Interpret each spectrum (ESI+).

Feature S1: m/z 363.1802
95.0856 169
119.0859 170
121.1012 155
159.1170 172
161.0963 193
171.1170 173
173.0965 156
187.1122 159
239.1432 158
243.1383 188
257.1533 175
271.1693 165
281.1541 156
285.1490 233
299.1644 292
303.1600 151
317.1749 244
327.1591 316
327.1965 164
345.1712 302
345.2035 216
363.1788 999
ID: Likely formula C20H26O6 ([M+H]+, ion C20H27O6+). tR 8.6 min.
Assigned peaks: 95.0856 C7H11+ | 119.0859 C9H11+ | 121.1012 C9H13+ | 159.1170 C12H15+ | 161.0963 C11H13O+ | 171.1170 C13H15+ (C7H12O6 lost) | 173.0965 C12H13O+ (C8H14O5 lost) | 187.1122 C13H15O+ (C7H12O5 lost) | 239.1432 C17H19O+ (C3H8O5 lost) | 243.1383 C16H19O2+ (C4H8O4 lost) | 257.1533 C17H21O2+ (C3H6O4 lost) | 271.1693 C18H23O2+ (C2H4O4 lost) | 281.1541 C19H21O2+ (CH6O4 lost) | 285.1490 C18H21O3+ (C2H6O3 lost) | 299.1644 C19H23O3+ (CH2O2 + H2O lost) | 303.1600 C18H23O4+ (C2H4O2 lost) | 317.1749 C19H25O4+ (CH2O2 lost) | 327.1591 C20H23O4+ (2 H2O lost) | 363.1788 precursor

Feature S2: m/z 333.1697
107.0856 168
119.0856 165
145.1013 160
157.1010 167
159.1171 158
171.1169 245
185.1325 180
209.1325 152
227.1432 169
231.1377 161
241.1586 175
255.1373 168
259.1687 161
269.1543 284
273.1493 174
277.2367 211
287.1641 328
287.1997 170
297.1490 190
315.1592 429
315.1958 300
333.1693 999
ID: Ion formula C19H25O5+; adduct and structure open. tR 8.3 min.
Assigned peaks: 107.0856 C8H11+ | 119.0856 C9H11+ | 145.1013 C11H13+ (C8H12O5 lost) | 157.1010 C12H13+ (C7H12O5 lost) | 159.1171 C12H15+ (C7H10O5 lost) | 171.1169 C13H15+ (C6H10O5 lost) | 185.1325 C14H17+ (C5H8O5 lost) | 209.1325 C16H17+ (C3H8O5 lost) | 227.1432 C16H19O+ (C3H6O4 lost) | 231.1377 C15H19O2+ (C4H6O3 lost) | 241.1586 C17H21O+ (C2H4O4 lost) | 255.1373 C17H19O2+ (C2H6O3 lost) | 259.1687 C17H23O2+ (C2H2O3 lost) | 269.1543 C18H21O2+ (CH2O2 + H2O lost) | 273.1493 C17H21O3+ (C2H4O2 lost) | 287.1641 C18H23O3+ (CH2O2 lost) | 297.1490 C19H21O3+ (2 H2O lost) | 315.1592 C19H23O4+ (H2O lost) | 333.1693 precursor

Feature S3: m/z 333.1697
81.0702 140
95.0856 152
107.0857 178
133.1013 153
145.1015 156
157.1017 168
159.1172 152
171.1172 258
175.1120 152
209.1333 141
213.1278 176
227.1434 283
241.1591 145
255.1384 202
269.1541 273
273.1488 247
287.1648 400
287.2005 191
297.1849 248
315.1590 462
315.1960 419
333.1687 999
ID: Ion formula C19H25O5+; adduct and structure open. tR 8.5 min.
Assigned peaks: 81.0702 C6H9+ | 95.0856 C7H11+ | 107.0857 C8H11+ | 133.1013 C10H13+ | 145.1015 C11H13+ (C8H12O5 lost) | 157.1017 C12H13+ (C7H12O5 lost) | 159.1172 C12H15+ (C7H10O5 lost) | 171.1172 C13H15+ (C6H10O5 lost) | 175.1120 C12H15O+ (C7H10O4 lost) | 209.1333 C16H17+ (C3H8O5 lost) | 213.1278 C15H17O+ (C4H8O4 lost) | 227.1434 C16H19O+ (C3H6O4 lost) | 241.1591 C17H21O+ (C2H4O4 lost) | 255.1384 C17H19O2+ (C2H6O3 lost) | 269.1541 C18H21O2+ (CH2O2 + H2O lost) | 273.1488 C17H21O3+ (C2H4O2 lost) | 287.1648 C18H23O3+ (CH2O2 lost) | 315.1590 C19H23O4+ (H2O lost) | 333.1687 precursor

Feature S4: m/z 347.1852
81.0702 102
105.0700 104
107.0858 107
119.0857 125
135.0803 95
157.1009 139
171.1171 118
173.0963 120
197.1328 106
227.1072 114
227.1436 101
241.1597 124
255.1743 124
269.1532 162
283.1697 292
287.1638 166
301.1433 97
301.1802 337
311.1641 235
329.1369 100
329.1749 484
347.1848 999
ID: Ion formula C20H27O5+; adduct and structure open. tR 8.4 min.
Assigned peaks: 81.0702 C6H9+ | 105.0700 C8H9+ | 107.0858 C8H11+ | 119.0857 C9H11+ | 135.0803 C9H11O+ | 157.1009 C12H13+ (C8H14O5 lost) | 171.1171 C13H15+ (C7H12O5 lost) | 173.0963 C12H13O+ (C8H14O4 lost) | 197.1328 C15H17+ (C5H10O5 lost) | 227.1072 C15H15O2+ (C5H12O3 lost) | 227.1436 C16H19O+ (C4H8O4 lost) | 241.1597 C17H21O+ (C3H6O4 lost) | 255.1743 C18H23O+ (C2H4O4 lost) | 269.1532 C18H21O2+ (C2H6O3 lost) | 283.1697 C19H23O2+ (CH2O2 + H2O lost) | 287.1638 C18H23O3+ (C2H4O2 lost) | 301.1433 C18H21O4+ (C2H6O lost) | 301.1802 C19H25O3+ (CH2O2 lost) | 311.1641 C20H23O3+ (2 H2O lost) | 329.1749 C20H25O4+ (H2O lost) | 347.1848 precursor

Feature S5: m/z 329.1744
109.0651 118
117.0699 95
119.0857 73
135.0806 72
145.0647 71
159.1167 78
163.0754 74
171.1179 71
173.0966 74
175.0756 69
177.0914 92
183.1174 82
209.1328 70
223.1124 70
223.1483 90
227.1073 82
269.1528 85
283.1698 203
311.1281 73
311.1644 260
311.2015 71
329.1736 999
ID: Ion formula C20H25O4+; adduct and structure open. tR 8.4 min.
Assigned peaks: 109.0651 C7H9O+ | 117.0699 C9H9+ | 119.0857 C9H11+ | 135.0806 C9H11O+ (C11H14O3 lost) | 145.0647 C10H9O+ (C10H16O3 lost) | 159.1167 C12H15+ (C8H10O4 lost) | 163.0754 C10H11O2+ (C10H14O2 lost) | 171.1179 C13H15+ (C7H10O4 lost) | 173.0966 C12H13O+ (C8H12O3 lost) | 175.0756 C11H11O2+ (C9H14O2 lost) | 177.0914 C11H13O2+ (C9H12O2 lost) | 183.1174 C14H15+ (C6H10O4 lost) | 209.1328 C16H17+ (C4H8O4 lost) | 223.1124 C16H15O+ (C4H10O3 lost) | 223.1483 C17H19+ (C3H6O4 lost) | 227.1073 C15H15O2+ (C5H10O2 lost) | 283.1698 C19H23O2+ (CH2O2 lost) | 311.1644 C20H23O3+ (H2O lost) | 329.1736 precursor

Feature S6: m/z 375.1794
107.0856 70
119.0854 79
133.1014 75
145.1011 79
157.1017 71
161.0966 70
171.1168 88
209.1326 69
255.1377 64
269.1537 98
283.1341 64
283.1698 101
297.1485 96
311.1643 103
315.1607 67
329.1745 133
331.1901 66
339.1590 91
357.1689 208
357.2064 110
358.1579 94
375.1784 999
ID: Ion formula C21H27O6+; adduct and structure open. tR 8.3 min.
Assigned peaks: 107.0856 C8H11+ | 119.0854 C9H11+ | 133.1014 C10H13+ | 145.1011 C11H13+ | 157.1017 C12H13+ | 161.0966 C11H13O+ | 171.1168 C13H15+ | 209.1326 C16H17+ (C5H10O6 lost) | 255.1377 C17H19O2+ (C4H8O4 lost) | 269.1537 C18H21O2+ (C3H6O4 lost) | 283.1698 C19H23O2+ (C2H4O4 lost) | 297.1485 C19H21O3+ (C2H6O3 lost) | 311.1643 C20H23O3+ (CH2O2 + H2O lost) | 329.1745 C20H25O4+ (CH2O2 lost) | 331.1901 C20H27O4+ (CO2 lost) | 339.1590 C21H23O4+ (2 H2O lost) | 357.1689 C21H25O5+ (H2O lost) | 375.1784 precursor

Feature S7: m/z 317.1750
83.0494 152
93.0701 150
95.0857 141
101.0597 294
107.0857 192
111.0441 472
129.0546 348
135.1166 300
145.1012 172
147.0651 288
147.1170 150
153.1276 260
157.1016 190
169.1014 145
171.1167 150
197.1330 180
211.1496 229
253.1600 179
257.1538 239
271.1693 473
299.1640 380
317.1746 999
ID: Ion formula C19H25O4+; adduct and structure open. tR 8.6 min.
Assigned peaks: 83.0494 C5H7O+ | 93.0701 C7H9+ | 95.0857 C7H11+ | 101.0597 C5H9O2+ | 107.0857 C8H11+ | 111.0441 C6H7O2+ | 129.0546 C6H9O3+ (C13H16O lost) | 135.1166 C10H15+ (C9H10O4 lost) | 145.1012 C11H13+ (C8H12O4 lost) | 147.0651 C6H11O4+ (C13H14 lost) | 147.1170 C11H15+ (C8H10O4 lost) | 153.1276 C10H17O+ (C9H8O3 lost) | 157.1016 C12H13+ (C7H12O4 lost) | 169.1014 C13H13+ (C6H12O4 lost) | 171.1167 C13H15+ (C6H10O4 lost) | 197.1330 C15H17+ (C4H8O4 lost) | 257.1538 C17H21O2+ (C2H4O2 lost) | 271.1693 C18H23O2+ (CH2O2 lost) | 299.1640 C19H23O3+ (H2O lost) | 317.1746 precursor

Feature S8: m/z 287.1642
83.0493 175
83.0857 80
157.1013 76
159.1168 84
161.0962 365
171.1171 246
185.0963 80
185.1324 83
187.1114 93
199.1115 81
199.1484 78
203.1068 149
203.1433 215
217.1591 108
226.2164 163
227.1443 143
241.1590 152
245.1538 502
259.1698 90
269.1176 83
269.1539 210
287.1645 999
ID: Ion formula C18H23O3+; adduct and structure open. tR 8.3 min.
Assigned peaks: 83.0493 C5H7O+ | 83.0857 C6H11+ | 157.1013 C12H13+ (C6H10O3 lost) | 159.1168 C12H15+ (C6H8O3 lost) | 161.0962 C11H13O+ (C7H10O2 lost) | 171.1171 C13H15+ (C5H8O3 lost) | 185.0963 C13H13O+ (C5H10O2 lost) | 185.1324 C14H17+ (C4H6O3 lost) | 187.1114 C13H15O+ (C5H8O2 lost) | 199.1115 C14H15O+ (C4H8O2 lost) | 199.1484 C15H19+ (C3H4O3 lost) | 203.1068 C13H15O2+ (C5H8O lost) | 203.1433 C14H19O+ (C4H4O2 lost) | 217.1591 C15H21O+ (C3H2O2 lost) | 241.1590 C17H21O+ (CH2O2 lost) | 245.1538 C16H21O2+ (C2H2O lost) | 259.1698 C17H23O2+ (CO lost) | 269.1539 C18H21O2+ (H2O lost) | 287.1645 precursor

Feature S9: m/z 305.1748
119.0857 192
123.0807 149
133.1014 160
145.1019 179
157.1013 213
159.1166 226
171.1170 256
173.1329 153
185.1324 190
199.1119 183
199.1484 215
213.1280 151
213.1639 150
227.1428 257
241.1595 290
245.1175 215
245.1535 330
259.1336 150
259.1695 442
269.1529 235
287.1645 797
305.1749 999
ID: Ion formula C18H25O4+; adduct and structure open. tR 8.5 min.
Assigned peaks: 119.0857 C9H11+ (C9H14O4 lost) | 123.0807 C8H11O+ (C10H14O3 lost) | 133.1014 C10H13+ (C8H12O4 lost) | 145.1019 C11H13+ (C7H12O4 lost) | 157.1013 C12H13+ (C6H12O4 lost) | 159.1166 C12H15+ (C6H10O4 lost) | 171.1170 C13H15+ (C5H10O4 lost) | 173.1329 C13H17+ (C5H8O4 lost) | 185.1324 C14H17+ (C4H8O4 lost) | 199.1119 C14H15O+ (C4H10O3 lost) | 199.1484 C15H19+ (C3H6O4 lost) | 213.1280 C15H17O+ (C3H8O3 lost) | 213.1639 C16H21+ (C2H4O4 lost) | 227.1428 C16H19O+ (C2H6O3 lost) | 241.1595 C17H21O+ (CH2O2 + H2O lost) | 245.1175 C15H17O3+ (C3H8O lost) | 245.1535 C16H21O2+ (C2H4O2 lost) | 259.1336 C16H19O3+ (C2H6O lost) | 259.1695 C17H23O2+ (CH2O2 lost) | 269.1529 C18H21O2+ (2 H2O lost) | 287.1645 C18H23O3+ (H2O lost) | 305.1749 precursor

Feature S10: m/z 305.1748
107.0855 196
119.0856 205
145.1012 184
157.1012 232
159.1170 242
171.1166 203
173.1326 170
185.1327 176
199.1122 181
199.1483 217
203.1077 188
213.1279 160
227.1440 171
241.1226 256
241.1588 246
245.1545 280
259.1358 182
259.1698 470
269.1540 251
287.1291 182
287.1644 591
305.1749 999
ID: Ion formula C18H25O4+; adduct and structure open. tR 8.4 min.
Assigned peaks: 107.0855 C8H11+ (C10H14O4 lost) | 119.0856 C9H11+ (C9H14O4 lost) | 145.1012 C11H13+ (C7H12O4 lost) | 157.1012 C12H13+ (C6H12O4 lost) | 159.1170 C12H15+ (C6H10O4 lost) | 171.1166 C13H15+ (C5H10O4 lost) | 173.1326 C13H17+ (C5H8O4 lost) | 185.1327 C14H17+ (C4H8O4 lost) | 199.1122 C14H15O+ (C4H10O3 lost) | 199.1483 C15H19+ (C3H6O4 lost) | 203.1077 C13H15O2+ (C5H10O2 lost) | 213.1279 C15H17O+ (C3H8O3 lost) | 227.1440 C16H19O+ (C2H6O3 lost) | 241.1226 C16H17O2+ (C2H8O2 lost) | 241.1588 C17H21O+ (CH2O2 + H2O lost) | 245.1545 C16H21O2+ (C2H4O2 lost) | 259.1698 C17H23O2+ (CH2O2 lost) | 269.1540 C18H21O2+ (2 H2O lost) | 287.1644 C18H23O3+ (H2O lost) | 305.1749 precursor

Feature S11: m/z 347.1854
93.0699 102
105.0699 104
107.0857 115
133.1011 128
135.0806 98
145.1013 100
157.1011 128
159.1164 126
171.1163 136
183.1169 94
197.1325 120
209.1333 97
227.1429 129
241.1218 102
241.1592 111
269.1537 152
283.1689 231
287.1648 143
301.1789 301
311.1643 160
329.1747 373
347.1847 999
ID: Ion formula C20H27O5+; adduct and structure open. tR 8.5 min.
Assigned peaks: 93.0699 C7H9+ | 105.0699 C8H9+ | 107.0857 C8H11+ | 133.1011 C10H13+ | 135.0806 C9H11O+ | 145.1013 C11H13+ | 157.1011 C12H13+ (C8H14O5 lost) | 159.1164 C12H15+ (C8H12O5 lost) | 171.1163 C13H15+ (C7H12O5 lost) | 183.1169 C14H15+ (C6H12O5 lost) | 197.1325 C15H17+ (C5H10O5 lost) | 209.1333 C16H17+ (C4H10O5 lost) | 227.1429 C16H19O+ (C4H8O4 lost) | 241.1218 C16H17O2+ (C4H10O3 lost) | 241.1592 C17H21O+ (C3H6O4 lost) | 269.1537 C18H21O2+ (C2H6O3 lost) | 283.1689 C19H23O2+ (CH2O2 + H2O lost) | 287.1648 C18H23O3+ (C2H4O2 lost) | 311.1643 C20H23O3+ (2 H2O lost) | 329.1747 C20H25O4+ (H2O lost) | 347.1847 precursor

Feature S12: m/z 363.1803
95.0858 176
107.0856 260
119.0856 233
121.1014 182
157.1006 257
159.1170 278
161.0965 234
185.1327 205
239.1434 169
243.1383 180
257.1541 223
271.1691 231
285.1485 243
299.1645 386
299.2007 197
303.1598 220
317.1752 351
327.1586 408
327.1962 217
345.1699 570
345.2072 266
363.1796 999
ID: Likely formula C20H26O6 ([M+H]+, ion C20H27O6+). tR 8.4 min.
Assigned peaks: 95.0858 C7H11+ | 107.0856 C8H11+ | 119.0856 C9H11+ | 121.1014 C9H13+ | 157.1006 C12H13+ | 159.1170 C12H15+ | 161.0965 C11H13O+ | 185.1327 C14H17+ (C6H10O6 lost) | 239.1434 C17H19O+ (C3H8O5 lost) | 243.1383 C16H19O2+ (C4H8O4 lost) | 257.1541 C17H21O2+ (C3H6O4 lost) | 271.1691 C18H23O2+ (C2H4O4 lost) | 285.1485 C18H21O3+ (C2H6O3 lost) | 299.1645 C19H23O3+ (CH2O2 + H2O lost) | 303.1598 C18H23O4+ (C2H4O2 lost) | 317.1752 C19H25O4+ (CH2O2 lost) | 327.1586 C20H23O4+ (2 H2O lost) | 345.1699 C20H25O5+ (H2O lost) | 363.1796 precursor

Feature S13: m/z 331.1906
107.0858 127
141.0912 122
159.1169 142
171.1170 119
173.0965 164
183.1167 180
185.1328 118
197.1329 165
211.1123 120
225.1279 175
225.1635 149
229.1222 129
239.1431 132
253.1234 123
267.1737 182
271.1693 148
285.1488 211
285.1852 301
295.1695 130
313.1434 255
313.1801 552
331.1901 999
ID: Ion formula C20H27O4+; adduct and structure open. tR 8.4 min.
Assigned peaks: 107.0858 C8H11+ | 141.0912 C8H13O2+ (C12H14O2 lost) | 159.1169 C12H15+ (C8H12O4 lost) | 171.1170 C13H15+ (C7H12O4 lost) | 173.0965 C12H13O+ (C8H14O3 lost) | 183.1167 C14H15+ (C6H12O4 lost) | 185.1328 C14H17+ (C6H10O4 lost) | 197.1329 C15H17+ (C5H10O4 lost) | 211.1123 C15H15O+ (C5H12O3 lost) | 225.1279 C16H17O+ (C4H10O3 lost) | 225.1635 C17H21+ (C3H6O4 lost) | 229.1222 C15H17O2+ (C5H10O2 lost) | 239.1431 C17H19O+ (C3H8O3 lost) | 253.1234 C17H17O2+ (C3H10O2 lost) | 267.1737 C19H23O+ (CH2O2 + H2O lost) | 271.1693 C18H23O2+ (C2H4O2 lost) | 285.1488 C18H21O3+ (C2H6O lost) | 285.1852 C19H25O2+ (CH2O2 lost) | 295.1695 C20H23O2+ (2 H2O lost) | 313.1801 C20H25O3+ (H2O lost) | 331.1901 precursor

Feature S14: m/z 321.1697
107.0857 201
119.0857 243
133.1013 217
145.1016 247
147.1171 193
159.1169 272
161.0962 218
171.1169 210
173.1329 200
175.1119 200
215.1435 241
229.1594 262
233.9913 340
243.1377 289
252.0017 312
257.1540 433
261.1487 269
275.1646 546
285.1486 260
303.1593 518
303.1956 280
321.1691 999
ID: Likely formula C18H24O5 ([M+H]+, ion C18H25O5+). tR 8.4 min.
Assigned peaks: 107.0857 C8H11+ | 119.0857 C9H11+ | 133.1013 C10H13+ (C8H12O5 lost) | 145.1016 C11H13+ (C7H12O5 lost) | 147.1171 C11H15+ (C7H10O5 lost) | 159.1169 C12H15+ (C6H10O5 lost) | 161.0962 C11H13O+ (C7H12O4 lost) | 171.1169 C13H15+ (C5H10O5 lost) | 173.1329 C13H17+ (C5H8O5 lost) | 175.1119 C12H15O+ (C6H10O4 lost) | 215.1435 C15H19O+ (C3H6O4 lost) | 229.1594 C16H21O+ (C2H4O4 lost) | 243.1377 C16H19O2+ (C2H6O3 lost) | 257.1540 C17H21O2+ (CH2O2 + H2O lost) | 261.1487 C16H21O3+ (C2H4O2 lost) | 275.1646 C17H23O3+ (CH2O2 lost) | 285.1486 C18H21O3+ (2 H2O lost) | 303.1593 C18H23O4+ (H2O lost) | 321.1691 precursor

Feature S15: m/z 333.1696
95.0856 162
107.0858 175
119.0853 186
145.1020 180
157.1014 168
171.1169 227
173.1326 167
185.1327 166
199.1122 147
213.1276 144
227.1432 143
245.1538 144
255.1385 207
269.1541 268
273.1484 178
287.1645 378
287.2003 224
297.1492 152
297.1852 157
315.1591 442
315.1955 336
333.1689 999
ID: Ion formula C19H25O5+; adduct and structure open. tR 8.4 min.
Assigned peaks: 95.0856 C7H11+ | 107.0858 C8H11+ | 119.0853 C9H11+ | 145.1020 C11H13+ (C8H12O5 lost) | 157.1014 C12H13+ (C7H12O5 lost) | 171.1169 C13H15+ (C6H10O5 lost) | 173.1326 C13H17+ (C6H8O5 lost) | 185.1327 C14H17+ (C5H8O5 lost) | 199.1122 C14H15O+ (C5H10O4 lost) | 213.1276 C15H17O+ (C4H8O4 lost) | 227.1432 C16H19O+ (C3H6O4 lost) | 245.1538 C16H21O2+ (C3H4O3 lost) | 255.1385 C17H19O2+ (C2H6O3 lost) | 269.1541 C18H21O2+ (CH2O2 + H2O lost) | 273.1484 C17H21O3+ (C2H4O2 lost) | 287.1645 C18H23O3+ (CH2O2 lost) | 297.1492 C19H21O3+ (2 H2O lost) | 315.1591 C19H23O4+ (H2O lost) | 333.1689 precursor

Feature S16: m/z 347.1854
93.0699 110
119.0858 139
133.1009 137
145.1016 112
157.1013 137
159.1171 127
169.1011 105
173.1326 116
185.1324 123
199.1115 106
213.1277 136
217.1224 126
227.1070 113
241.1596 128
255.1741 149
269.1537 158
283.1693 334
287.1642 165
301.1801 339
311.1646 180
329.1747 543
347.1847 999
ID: Ion formula C20H27O5+; adduct and structure open. tR 8.3 min.
Assigned peaks: 93.0699 C7H9+ | 119.0858 C9H11+ | 133.1009 C10H13+ | 145.1016 C11H13+ | 157.1013 C12H13+ (C8H14O5 lost) | 159.1171 C12H15+ (C8H12O5 lost) | 169.1011 C13H13+ (C7H14O5 lost) | 173.1326 C13H17+ (C7H10O5 lost) | 185.1324 C14H17+ (C6H10O5 lost) | 199.1115 C14H15O+ (C6H12O4 lost) | 213.1277 C15H17O+ (C5H10O4 lost) | 217.1224 C14H17O2+ (C6H10O3 lost) | 227.1070 C15H15O2+ (C5H12O3 lost) | 241.1596 C17H21O+ (C3H6O4 lost) | 255.1741 C18H23O+ (C2H4O4 lost) | 269.1537 C18H21O2+ (C2H6O3 lost) | 283.1693 C19H23O2+ (CH2O2 + H2O lost) | 287.1642 C18H23O3+ (C2H4O2 lost) | 301.1801 C19H25O3+ (CH2O2 lost) | 311.1646 C20H23O3+ (2 H2O lost) | 329.1747 C20H25O4+ (H2O lost) | 347.1847 precursor

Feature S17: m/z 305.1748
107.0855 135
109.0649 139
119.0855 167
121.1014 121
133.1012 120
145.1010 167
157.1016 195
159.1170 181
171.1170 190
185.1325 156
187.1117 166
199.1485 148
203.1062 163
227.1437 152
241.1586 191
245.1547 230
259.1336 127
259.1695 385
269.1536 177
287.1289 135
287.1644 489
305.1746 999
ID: Ion formula C18H25O4+; adduct and structure open. tR 8.3 min.
Assigned peaks: 107.0855 C8H11+ (C10H14O4 lost) | 109.0649 C7H9O+ (C11H16O3 lost) | 119.0855 C9H11+ (C9H14O4 lost) | 121.1014 C9H13+ (C9H12O4 lost) | 133.1012 C10H13+ (C8H12O4 lost) | 145.1010 C11H13+ (C7H12O4 lost) | 157.1016 C12H13+ (C6H12O4 lost) | 159.1170 C12H15+ (C6H10O4 lost) | 171.1170 C13H15+ (C5H10O4 lost) | 185.1325 C14H17+ (C4H8O4 lost) | 187.1117 C13H15O+ (C5H10O3 lost) | 199.1485 C15H19+ (C3H6O4 lost) | 203.1062 C13H15O2+ (C5H10O2 lost) | 227.1437 C16H19O+ (C2H6O3 lost) | 241.1586 C17H21O+ (CH2O2 + H2O lost) | 245.1547 C16H21O2+ (C2H4O2 lost) | 259.1336 C16H19O3+ (C2H6O lost) | 259.1695 C17H23O2+ (CH2O2 lost) | 269.1536 C18H21O2+ (2 H2O lost) | 287.1644 C18H23O3+ (H2O lost) | 305.1746 precursor

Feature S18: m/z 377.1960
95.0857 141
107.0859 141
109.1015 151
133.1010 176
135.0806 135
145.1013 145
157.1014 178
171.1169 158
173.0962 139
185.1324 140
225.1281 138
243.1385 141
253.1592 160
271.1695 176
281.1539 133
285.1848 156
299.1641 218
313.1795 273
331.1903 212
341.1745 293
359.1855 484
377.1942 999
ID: Likely formula C21H28O6 ([M+H]+, ion C21H29O6+). tR 8.5 min.
Assigned peaks: 95.0857 C7H11+ | 107.0859 C8H11+ | 109.1015 C8H13+ | 133.1010 C10H13+ | 135.0806 C9H11O+ | 145.1013 C11H13+ | 157.1014 C12H13+ | 171.1169 C13H15+ | 173.0962 C12H13O+ | 185.1324 C14H17+ (C7H12O6 lost) | 225.1281 C16H17O+ (C5H12O5 lost) | 243.1385 C16H19O2+ (C5H10O4 lost) | 253.1592 C18H21O+ (C3H8O5 lost) | 271.1695 C18H23O2+ (C3H6O4 lost) | 281.1539 C19H21O2+ (C2H8O4 lost) | 285.1848 C19H25O2+ (C2H4O4 lost) | 299.1641 C19H23O3+ (C2H6O3 lost) | 313.1795 C20H25O3+ (CH2O2 + H2O lost) | 331.1903 C20H27O4+ (CH2O2 lost) | 341.1745 C21H25O4+ (2 H2O lost) | 359.1855 C21H27O5+ (H2O lost) | 377.1942 precursor

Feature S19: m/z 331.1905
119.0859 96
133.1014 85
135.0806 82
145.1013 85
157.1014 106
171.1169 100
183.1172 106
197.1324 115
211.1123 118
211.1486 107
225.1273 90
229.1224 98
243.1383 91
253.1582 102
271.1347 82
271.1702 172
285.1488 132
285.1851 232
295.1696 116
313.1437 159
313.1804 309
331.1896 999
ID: Ion formula C20H27O4+; adduct and structure open. tR 8.5 min.
Assigned peaks: 119.0859 C9H11+ | 133.1014 C10H13+ (C10H14O4 lost) | 135.0806 C9H11O+ (C11H16O3 lost) | 145.1013 C11H13+ (C9H14O4 lost) | 157.1014 C12H13+ (C8H14O4 lost) | 171.1169 C13H15+ (C7H12O4 lost) | 183.1172 C14H15+ (C6H12O4 lost) | 197.1324 C15H17+ (C5H10O4 lost) | 211.1123 C15H15O+ (C5H12O3 lost) | 211.1486 C16H19+ (C4H8O4 lost) | 225.1273 C16H17O+ (C4H10O3 lost) | 229.1224 C15H17O2+ (C5H10O2 lost) | 243.1383 C16H19O2+ (C4H8O2 lost) | 253.1582 C18H21O+ (C2H6O3 lost) | 271.1702 C18H23O2+ (C2H4O2 lost) | 285.1488 C18H21O3+ (C2H6O lost) | 285.1851 C19H25O2+ (CH2O2 lost) | 295.1696 C20H23O2+ (2 H2O lost) | 313.1804 C20H25O3+ (H2O lost) | 331.1896 precursor

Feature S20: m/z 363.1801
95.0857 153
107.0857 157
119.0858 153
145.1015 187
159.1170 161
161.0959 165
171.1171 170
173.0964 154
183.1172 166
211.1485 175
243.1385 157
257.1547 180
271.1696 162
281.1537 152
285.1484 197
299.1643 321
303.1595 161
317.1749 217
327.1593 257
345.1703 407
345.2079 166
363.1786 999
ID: Likely formula C20H26O6 ([M+H]+, ion C20H27O6+). tR 8.3 min.
Assigned peaks: 95.0857 C7H11+ | 107.0857 C8H11+ | 119.0858 C9H11+ | 145.1015 C11H13+ | 159.1170 C12H15+ | 161.0959 C11H13O+ | 171.1171 C13H15+ (C7H12O6 lost) | 173.0964 C12H13O+ (C8H14O5 lost) | 183.1172 C14H15+ (C6H12O6 lost) | 211.1485 C16H19+ (C4H8O6 lost) | 243.1385 C16H19O2+ (C4H8O4 lost) | 257.1547 C17H21O2+ (C3H6O4 lost) | 271.1696 C18H23O2+ (C2H4O4 lost) | 281.1537 C19H21O2+ (CH6O4 lost) | 285.1484 C18H21O3+ (C2H6O3 lost) | 299.1643 C19H23O3+ (CH2O2 + H2O lost) | 303.1595 C18H23O4+ (C2H4O2 lost) | 317.1749 C19H25O4+ (CH2O2 lost) | 327.1593 C20H23O4+ (2 H2O lost) | 345.1703 C20H25O5+ (H2O lost) | 363.1786 precursor

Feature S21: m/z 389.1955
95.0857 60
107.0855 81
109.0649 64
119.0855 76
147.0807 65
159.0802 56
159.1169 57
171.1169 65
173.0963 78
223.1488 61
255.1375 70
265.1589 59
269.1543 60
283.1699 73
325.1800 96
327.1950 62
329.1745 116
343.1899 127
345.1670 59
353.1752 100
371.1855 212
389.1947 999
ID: Ion formula C22H29O6+; adduct and structure open. tR 8.3 min.
Assigned peaks: 95.0857 C7H11+ | 107.0855 C8H11+ | 109.0649 C7H9O+ | 119.0855 C9H11+ | 147.0807 C10H11O+ | 159.0802 C11H11O+ | 159.1169 C12H15+ | 171.1169 C13H15+ | 173.0963 C12H13O+ | 223.1488 C17H19+ (C5H10O6 lost) | 255.1375 C17H19O2+ (C5H10O4 lost) | 265.1589 C19H21O+ (C3H8O5 lost) | 269.1543 C18H21O2+ (C4H8O4 lost) | 283.1699 C19H23O2+ (C3H6O4 lost) | 325.1800 C21H25O3+ (CH2O2 + H2O lost) | 327.1950 C21H27O3+ (CH2O3 lost) | 329.1745 C20H25O4+ (C2H4O2 lost) | 343.1899 C21H27O4+ (CH2O2 lost) | 353.1752 C22H25O4+ (2 H2O lost) | 371.1855 C22H27O5+ (H2O lost) | 389.1947 precursor

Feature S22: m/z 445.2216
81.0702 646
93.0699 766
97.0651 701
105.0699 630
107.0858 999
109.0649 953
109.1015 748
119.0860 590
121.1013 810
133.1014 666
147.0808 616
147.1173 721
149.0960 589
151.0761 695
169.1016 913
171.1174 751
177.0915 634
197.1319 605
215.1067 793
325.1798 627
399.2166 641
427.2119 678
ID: Ion formula C25H33O7+; adduct and structure open. tR 8.3 min.
Assigned peaks: 81.0702 C6H9+ | 93.0699 C7H9+ | 97.0651 C6H9O+ | 105.0699 C8H9+ | 107.0858 C8H11+ | 109.0649 C7H9O+ | 109.1015 C8H13+ | 119.0860 C9H11+ | 121.1013 C9H13+ | 133.1014 C10H13+ | 147.0808 C10H11O+ | 147.1173 C11H15+ | 149.0960 C10H13O+ | 151.0761 C9H11O2+ | 169.1016 C13H13+ | 171.1174 C13H15+ | 177.0915 C11H13O2+ | 197.1319 C15H17+ | 215.1067 C14H15O2+ | 325.1798 C21H25O3+ (C4H8O4 lost) | 399.2166 C24H31O5+ (CH2O2 lost) | 427.2119 C25H31O6+ (H2O lost)
Ranked candidates for C25H32O7 [M+H]+: CC12OC3CC(O1)C1(C=O)C4CCC5(C)C(C6=CC(=O)OC6)CCC5(O)C4CCC1(C3)O2 7% | Andibenin A, CC12CC34CCC5(C=CC(=O)OC5(C)C)C(C)(O)C3CC(C)(C1=O)C41COC(=O)C1C2O 7% | Insuetolide B, CC1(C)OC(=O)C=CC2(C)C1CCC13CC4(C)C(=O)C(C)(CC12)C1(COC(=O)C1C4O)O3 5% | Brasilianoid K, C=C1C2(C)CC3C4(C)C=CC(=O)OC(C)(C)C4CCC3(C)C13C(=O)OC(C)C3(O)C(=O)O2 3% | other 78%

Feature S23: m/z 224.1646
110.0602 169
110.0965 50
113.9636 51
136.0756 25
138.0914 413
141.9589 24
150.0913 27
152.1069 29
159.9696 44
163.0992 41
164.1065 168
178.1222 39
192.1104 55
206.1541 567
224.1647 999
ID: Ion formula C13H22NO2+; adduct and structure open. tR 8.3 min.
Assigned peaks: 110.0602 C6H8NO+ (C7H14O lost) | 110.0965 C7H12N+ (C6H10O2 lost) | 136.0756 C8H10NO+ (C5H12O lost) | 138.0914 C8H12NO+ (C5H10O lost) | 150.0913 C9H12NO+ (C4H10O lost) | 152.1069 C9H14NO+ (C4H8O lost) | 164.1065 C10H14NO+ (C3H8O lost) | 178.1222 C11H16NO+ (C2H6O lost) | 206.1541 C13H20NO+ (H2O lost) | 224.1647 precursor

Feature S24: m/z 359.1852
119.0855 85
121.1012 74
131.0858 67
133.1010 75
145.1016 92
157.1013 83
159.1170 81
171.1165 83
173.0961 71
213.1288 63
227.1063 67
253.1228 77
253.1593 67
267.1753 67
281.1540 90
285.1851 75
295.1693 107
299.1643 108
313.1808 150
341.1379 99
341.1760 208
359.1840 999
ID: Ion formula C21H27O5+; adduct and structure open. tR 8.6 min.
Assigned peaks: 119.0855 C9H11+ | 121.1012 C9H13+ | 131.0858 C10H11+ | 133.1010 C10H13+ | 145.1016 C11H13+ | 157.1013 C12H13+ | 159.1170 C12H15+ | 171.1165 C13H15+ (C8H12O5 lost) | 173.0961 C12H13O+ (C9H14O4 lost) | 227.1063 C15H15O2+ (C6H12O3 lost) | 253.1228 C17H17O2+ (C4H10O3 lost) | 253.1593 C18H21O+ (C3H6O4 lost) | 267.1753 C19H23O+ (C2H4O4 lost) | 281.1540 C19H21O2+ (C2H6O3 lost) | 285.1851 C19H25O2+ (C2H2O3 lost) | 295.1693 C20H23O2+ (CH2O2 + H2O lost) | 299.1643 C19H23O3+ (C2H4O2 lost) | 313.1808 C20H25O3+ (CH2O2 lost) | 341.1760 C21H25O4+ (H2O lost) | 359.1840 precursor

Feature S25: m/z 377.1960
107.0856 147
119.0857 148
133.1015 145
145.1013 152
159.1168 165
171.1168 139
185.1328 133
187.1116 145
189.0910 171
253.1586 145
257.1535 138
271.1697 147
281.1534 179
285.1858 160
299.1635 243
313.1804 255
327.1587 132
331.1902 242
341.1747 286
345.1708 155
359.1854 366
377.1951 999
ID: Likely formula C21H28O6 ([M+H]+, ion C21H29O6+). Likely class: Prenol lipids. tR 8.3 min.
Assigned peaks: 107.0856 C8H11+ | 119.0857 C9H11+ | 133.1015 C10H13+ | 145.1013 C11H13+ | 159.1168 C12H15+ | 171.1168 C13H15+ | 185.1328 C14H17+ (C7H12O6 lost) | 187.1116 C13H15O+ (C8H14O5 lost) | 189.0910 C12H13O2+ (C9H16O4 lost) | 253.1586 C18H21O+ (C3H8O5 lost) | 257.1535 C17H21O2+ (C4H8O4 lost) | 271.1697 C18H23O2+ (C3H6O4 lost) | 281.1534 C19H21O2+ (C2H8O4 lost) | 285.1858 C19H25O2+ (C2H4O4 lost) | 299.1635 C19H23O3+ (C2H6O3 lost) | 313.1804 C20H25O3+ (CH2O2 + H2O lost) | 327.1587 C20H23O4+ (CH6O2 lost) | 331.1902 C20H27O4+ (CH2O2 lost) | 341.1747 C21H25O4+ (2 H2O lost) | 345.1708 C20H25O5+ (CH4O lost) | 359.1854 C21H27O5+ (H2O lost) | 377.1951 precursor

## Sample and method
Source given for the study: environmental samples
Instrument: Q Exactive
Method: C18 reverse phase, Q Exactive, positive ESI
Extract: solid phase extraction (PPL), methanol
Material: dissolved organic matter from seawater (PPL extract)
Title: Lab ETNP 2017 and 2018
Tags: DOM, marine metabolomes
